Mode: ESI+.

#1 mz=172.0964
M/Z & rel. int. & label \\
172.096 & 999 & C8H14NO3+ (precursor) \\
126.091 & 935 & C7H12NO+ \\
84.964 & 137 &  \\
130.007 & 135 &  \\
83.087 & 113 &  \\
98.061 & 81 & C5H8NO+ \\
98.095 & 81 & C6H12N+ \\
83.073 & 75 &  \\
102.997 & 70 &  \\
148.977 & 67 &  \\
125.984 & 62 &  \\
83.052 & 59 &  \\
139.003 & 59 &  \\
128.071 & 57 & C6H10NO2+ \\
C8H14NO3+; most likely C8H13NO3 as [M+H]+. No structure assigned. Class: Carboxylic acids and derivatives. Confidence 0.95. RT = 122 s.
Structure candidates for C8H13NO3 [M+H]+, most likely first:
Levetiracetam acid, CCC(C(=O)O)N1CCCC1=O (0.16)
none of these (0.84)

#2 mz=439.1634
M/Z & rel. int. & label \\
223.086 & 999 & C14H11N2O+ \\
251.092 & 341 & C14H11N4O+ \\
421.154 & 250 & C22H22ClN6O+ \\
428.315 & 220 &  \\
393.148 & 185 &  \\
224.090 & 122 &  \\
439.164 & 113 & C22H24ClN6O2+ (precursor) \\
196.075 & 111 & C13H10NO+ \\
171.069 & 83 & C8H12ClN2+ \\
423.153 & 67 &  \\
422.156 & 66 &  \\
395.147 & 59 &  \\
221.071 & 57 &  \\
208.066 & 52 &  \\
C22H24ClN6O2+; most likely C22H23ClN6O2 as [M+H]+. No structure assigned. Confidence 0.94. RT = 178 s

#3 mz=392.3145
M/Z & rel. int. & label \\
374.305 & 999 & C24H40NO2+ \\
357.279 & 737 & C24H37O2+ \\
107.084 & 416 &  \\
392.317 & 415 & C24H42NO3+ (precursor) \\
149.131 & 253 &  \\
121.099 & 247 &  \\
135.115 & 244 & C10H15+ \\
119.084 & 219 & C9H11+ \\
375.316 & 205 &  \\
95.086 & 199 &  \\
133.102 & 188 &  \\
109.100 & 186 & C8H13+ \\
215.176 & 155 &  \\
147.119 & 149 &  \\
The ion is C24H42NO3+. Class: Steroids and steroid derivatives. Confidence 0.95. RT = 191 s.
Structure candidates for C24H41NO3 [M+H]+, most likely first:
CC(CCC(=O)O)C1CCC2C3C(O)CC4CC(N)CCC4(C)C3CCC12C (0.07)
CC(CCC(=O)O)C1CCC2C3CCC4CC(N)CCC4(C)C3CC(O)C12C (0.06)
CC(CCC(=O)O)C1CCC2C3C(O)CC4(N)CCCCC4(C)C3CCC12C (0.04)
CC(CCC(=O)O)C1C(N)CC2C3CCC4CCCCC4(C)C3CC(O)C21C (0.04)
none of these (0.79)

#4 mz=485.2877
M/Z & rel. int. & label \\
313.274 & 999 & C19H37O3+ \\
314.276 & 220 &  \\
155.009 & 121 & C3H8O5P+ \\
449.262 & 41 & C22H42O7P+ \\
247.058 & 40 &  \\
Tentative: LPG 16:0 (C22H45O9P, [M+H]+). The spectrum gives chain length, not branching or attachment site. Belongs to lysophosphatidylglycerol. RT = 289 s

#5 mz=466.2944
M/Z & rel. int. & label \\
325.273 & 999 & C20H37O3+ \\
326.276 & 201 &  \\
466.290 & 126 & C22H45NO7P+ (precursor) \\
448.278 & 114 & C22H43NO6P+ \\
93.070 & 60 & C7H9+ \\
251.236 & 60 & C17H31O+ \\
125.092 & 56 &  \\
173.021 & 48 & C3H10O6P+ \\
327.279 & 46 &  \\
295.273 & 45 &  \\
294.244 & 41 & C18H32NO2+ \\
Level 3: LPE 17:1 | C22H44NO7P | [M+H]+. RT = 277 s

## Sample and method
Species: Homo sapiens
MS platform: maXis
Study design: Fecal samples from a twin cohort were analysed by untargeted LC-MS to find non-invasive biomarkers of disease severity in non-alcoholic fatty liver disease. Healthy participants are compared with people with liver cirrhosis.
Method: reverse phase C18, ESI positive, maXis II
Clinical group: healthy
Material: feces
Extract: methanol-water (1:1)
Dataset: twin study
Accession: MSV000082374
